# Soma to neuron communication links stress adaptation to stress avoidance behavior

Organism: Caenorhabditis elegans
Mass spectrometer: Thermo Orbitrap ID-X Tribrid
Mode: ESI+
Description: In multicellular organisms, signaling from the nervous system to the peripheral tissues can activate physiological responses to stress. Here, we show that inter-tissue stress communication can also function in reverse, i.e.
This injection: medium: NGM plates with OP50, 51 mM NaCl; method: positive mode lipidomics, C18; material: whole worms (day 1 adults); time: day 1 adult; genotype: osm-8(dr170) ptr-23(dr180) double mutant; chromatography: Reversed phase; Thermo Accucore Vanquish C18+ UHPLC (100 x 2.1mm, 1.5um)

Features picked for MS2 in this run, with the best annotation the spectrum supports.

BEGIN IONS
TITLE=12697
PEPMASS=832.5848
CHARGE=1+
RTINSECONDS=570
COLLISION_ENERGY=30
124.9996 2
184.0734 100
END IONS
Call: C48H83NO8P+; most likely C48H82NO8P as [M+H]+. No structure assigned. Class: Glycerophospholipids.
Assigned peaks: 184.0734 C5H15NO4P+

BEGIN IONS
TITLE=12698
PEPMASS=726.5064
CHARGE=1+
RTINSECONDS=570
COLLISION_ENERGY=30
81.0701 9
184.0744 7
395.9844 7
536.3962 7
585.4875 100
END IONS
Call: The ion is C40H73NO8P+. Class: Glycerophospholipids.
Assigned peaks: 81.0701 C6H9+ | 184.0744 C12H10NO+ | 585.4875 C38H65O4+

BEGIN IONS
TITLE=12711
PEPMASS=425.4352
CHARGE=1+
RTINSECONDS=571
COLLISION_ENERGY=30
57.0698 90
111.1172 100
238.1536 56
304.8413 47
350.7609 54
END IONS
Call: The ion is C28H57O2+.
Candidates for C28H56O2 [M+H]+, with the chance of each: Myristyl myristate, CCCCCCCCCCCCCCOC(=O)CCCCCCCCCCCCC: 0.35 | hexyl docosanoate, CCCCCCCCCCCCCCCCCCCCCC(=O)OCCCCCC: 0.09 | ethyl hexacosanoate, CCCCCCCCCCCCCCCCCCCCCCCCCC(=O)OCC: 0.09 | 8-methylnonyl octadecanoate, CCCCCCCCCCCCCCCCCC(=O)OCCCCCCCC(C)C: 0.04 | decyl octadecanoate, CCCCCCCCCCCCCCCCCC(=O)OCCCCCCCCCC: 0.04 | not listed: 0.39
Assigned peaks: 57.0698 C4H9+ | 111.1172 C8H15+

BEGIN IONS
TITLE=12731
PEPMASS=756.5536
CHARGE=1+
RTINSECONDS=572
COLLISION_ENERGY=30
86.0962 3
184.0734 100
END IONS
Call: C42H79NO8P+; most likely C42H78NO8P as [M+H]+. No structure assigned. Class: Glycerophospholipids.
Assigned peaks: 184.0734 C5H15NO4P+

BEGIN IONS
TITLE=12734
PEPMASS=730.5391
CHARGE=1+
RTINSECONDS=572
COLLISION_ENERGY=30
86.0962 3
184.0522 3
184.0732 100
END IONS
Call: Fragments are those of a phosphatidylcholine. Mass fits PC 32:2, C40H76NO8P, as [M+H]+.
Assigned peaks: 184.0732 C5H15NO4P+

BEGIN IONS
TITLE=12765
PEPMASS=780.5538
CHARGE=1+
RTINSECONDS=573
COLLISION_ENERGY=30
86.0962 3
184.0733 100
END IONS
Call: C44H79NO8P+; most likely C44H78NO8P as [M+H]+. No structure assigned. Class: Glycerophospholipids.
Assigned peaks: 184.0733 C5H15NO4P+

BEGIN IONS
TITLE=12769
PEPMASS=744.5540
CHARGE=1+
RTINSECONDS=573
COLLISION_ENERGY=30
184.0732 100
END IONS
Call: C41H79NO8P+; most likely C41H78NO8P as [M+H]+. No structure assigned. Class: Glycerophospholipids.
Assigned peaks: 184.0732 C5H15NO4P+

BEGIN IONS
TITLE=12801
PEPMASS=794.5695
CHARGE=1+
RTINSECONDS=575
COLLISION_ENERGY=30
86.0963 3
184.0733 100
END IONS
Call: C45H81NO8P+; most likely C45H80NO8P as [M+H]+. No structure assigned. Class: Glycerophospholipids.
Assigned peaks: 184.0733 C5H15NO4P+

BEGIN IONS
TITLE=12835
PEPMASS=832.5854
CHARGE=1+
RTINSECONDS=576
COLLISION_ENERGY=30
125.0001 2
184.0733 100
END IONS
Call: phosphatidylcholine; PC 40:7; C48H82NO8P; [M+H]+. Sum composition; the individual chains are not resolved.
Assigned peaks: 184.0733 C5H15NO4P+

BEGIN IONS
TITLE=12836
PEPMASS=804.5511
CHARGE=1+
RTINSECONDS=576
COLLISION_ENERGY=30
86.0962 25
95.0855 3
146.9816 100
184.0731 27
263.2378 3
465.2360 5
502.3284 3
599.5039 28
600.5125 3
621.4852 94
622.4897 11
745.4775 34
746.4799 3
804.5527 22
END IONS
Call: C44H80NNaO8P+; most likely C44H80NO8P as [M+Na]+. No structure assigned. Class: Glycerophospholipids.
Assigned peaks: 86.0962 C5H12N+ | 146.9816 C2H5NaO4P+ | 465.2360 C23H39NaO6P+ | 599.5039 C39H67O4+ | 745.4775 C41H71NaO8P+ | 804.5527 precursor

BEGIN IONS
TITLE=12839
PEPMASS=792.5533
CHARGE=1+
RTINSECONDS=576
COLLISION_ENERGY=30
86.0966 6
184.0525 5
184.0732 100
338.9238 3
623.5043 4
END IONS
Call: The ion is C45H79NO8P+. Class: Glycerophospholipids.
Assigned peaks: 86.0966 C5H12N+ | 184.0732 C5H15NO4P+

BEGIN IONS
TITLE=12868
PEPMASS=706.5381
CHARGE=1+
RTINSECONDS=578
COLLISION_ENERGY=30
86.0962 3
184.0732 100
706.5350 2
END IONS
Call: C38H77NO8P+; most likely C38H76NO8P as [M+H]+. No structure assigned. Class: Glycerophospholipids.
Assigned peaks: 184.0732 C5H15NO4P+ | 706.5350 precursor

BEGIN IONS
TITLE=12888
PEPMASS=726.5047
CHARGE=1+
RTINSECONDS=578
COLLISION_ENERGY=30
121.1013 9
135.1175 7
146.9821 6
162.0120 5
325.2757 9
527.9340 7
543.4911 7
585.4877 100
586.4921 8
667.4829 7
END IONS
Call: The ion is C40H73NO8P+. Class: Glycerophospholipids.
Assigned peaks: 121.1013 C9H13+ | 135.1175 C10H15+ | 585.4877 C38H65O4+

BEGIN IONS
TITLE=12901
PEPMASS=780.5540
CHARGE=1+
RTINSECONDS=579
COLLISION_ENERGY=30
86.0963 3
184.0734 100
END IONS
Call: C44H79NO8P+; most likely C44H78NO8P as [M+H]+. No structure assigned. Class: Glycerophospholipids.
Assigned peaks: 184.0734 C5H15NO4P+

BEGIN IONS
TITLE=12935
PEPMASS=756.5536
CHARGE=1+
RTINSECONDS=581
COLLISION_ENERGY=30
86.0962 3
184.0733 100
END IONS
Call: C42H79NO8P+; most likely C42H78NO8P as [M+H]+. No structure assigned. Class: Glycerophospholipids.
Assigned peaks: 184.0733 C5H15NO4P+

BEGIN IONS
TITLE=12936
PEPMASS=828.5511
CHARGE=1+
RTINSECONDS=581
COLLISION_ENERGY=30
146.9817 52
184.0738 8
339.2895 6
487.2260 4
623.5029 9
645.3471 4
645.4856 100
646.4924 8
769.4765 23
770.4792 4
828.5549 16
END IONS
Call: C46H80NNaO8P+; most likely C46H80NO8P as [M+Na]+. No structure assigned. Class: Glycerophospholipids.
Assigned peaks: 146.9817 C2H5NaO4P+ | 339.2895 C21H39O3+ | 623.5029 C41H67O4+ | 646.4924 C37H70NNaO4P+ | 769.4765 C43H71NaO8P+ | 828.5549 precursor

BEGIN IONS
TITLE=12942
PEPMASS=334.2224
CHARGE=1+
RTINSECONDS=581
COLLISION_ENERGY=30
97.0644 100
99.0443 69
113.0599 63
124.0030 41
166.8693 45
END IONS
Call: The ion is C16H32NO6+.
Candidates for C16H31NO6 [M+H]+, with the chance of each: CNC1C(C)OC(OC2C(C)OC(OC)CC2OC)CC1OC: 0.14 | not listed: 0.86
Assigned peaks: 97.0644 C6H9O+ | 99.0443 C5H7O2+ | 113.0599 C6H9O2+

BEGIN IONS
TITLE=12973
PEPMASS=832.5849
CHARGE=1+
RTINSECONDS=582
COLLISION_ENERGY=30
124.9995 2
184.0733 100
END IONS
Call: C48H83NO8P+; most likely C48H82NO8P as [M+H]+. No structure assigned. Class: Glycerophospholipids.
Assigned peaks: 184.0733 C5H15NO4P+

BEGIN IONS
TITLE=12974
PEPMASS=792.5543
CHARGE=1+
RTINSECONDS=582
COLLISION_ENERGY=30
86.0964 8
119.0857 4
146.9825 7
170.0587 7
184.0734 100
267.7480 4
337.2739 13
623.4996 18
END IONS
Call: Tentative composition C45H79NO8P+.
Assigned peaks: 86.0964 C5H12N+ | 119.0857 C9H11+ | 184.0734 C5H15NO4P+ | 337.2739 C21H37O3+ | 623.4996 C34H72O7P+

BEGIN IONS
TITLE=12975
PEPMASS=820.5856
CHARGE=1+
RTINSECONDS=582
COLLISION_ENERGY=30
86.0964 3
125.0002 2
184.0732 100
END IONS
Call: The ion is C47H83NO8P+. Class: Glycerophospholipids.
Assigned peaks: 184.0732 C5H15NO4P+

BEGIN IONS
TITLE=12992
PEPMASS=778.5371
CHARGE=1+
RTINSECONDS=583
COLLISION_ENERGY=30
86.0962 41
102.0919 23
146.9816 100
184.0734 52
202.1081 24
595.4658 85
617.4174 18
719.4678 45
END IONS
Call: C42H78NNaO8P+; most likely C42H78NO8P as [M+Na]+. No structure assigned. Class: Glycerophospholipids.
Assigned peaks: 86.0962 C5H12N+ | 102.0919 C5H12NO+ | 146.9816 C2H5NaO4P+ | 617.4174 C33H62O8P+

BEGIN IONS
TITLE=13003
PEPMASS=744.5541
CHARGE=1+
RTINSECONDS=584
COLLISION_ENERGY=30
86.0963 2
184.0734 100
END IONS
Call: C41H79NO8P+; most likely C41H78NO8P as [M+H]+. No structure assigned. Class: Glycerophospholipids.
Assigned peaks: 184.0734 C5H15NO4P+

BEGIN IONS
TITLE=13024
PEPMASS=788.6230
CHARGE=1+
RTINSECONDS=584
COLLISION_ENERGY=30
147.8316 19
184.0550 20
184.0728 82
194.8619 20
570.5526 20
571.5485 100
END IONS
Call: No confident match or formula.

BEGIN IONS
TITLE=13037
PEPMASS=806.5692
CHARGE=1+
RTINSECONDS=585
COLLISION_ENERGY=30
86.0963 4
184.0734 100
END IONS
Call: Lipid PC 38:6 (C46H80NO8P, [M+H]+); chains and positions are not fixed.
Assigned peaks: 184.0734 C5H15NO4P+

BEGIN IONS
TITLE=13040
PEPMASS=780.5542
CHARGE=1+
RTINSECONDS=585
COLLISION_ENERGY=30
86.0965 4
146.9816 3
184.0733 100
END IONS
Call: C44H79NO8P+; most likely C44H78NO8P as [M+H]+. No structure assigned. Class: Glycerophospholipids.
Assigned peaks: 184.0733 C5H15NO4P+
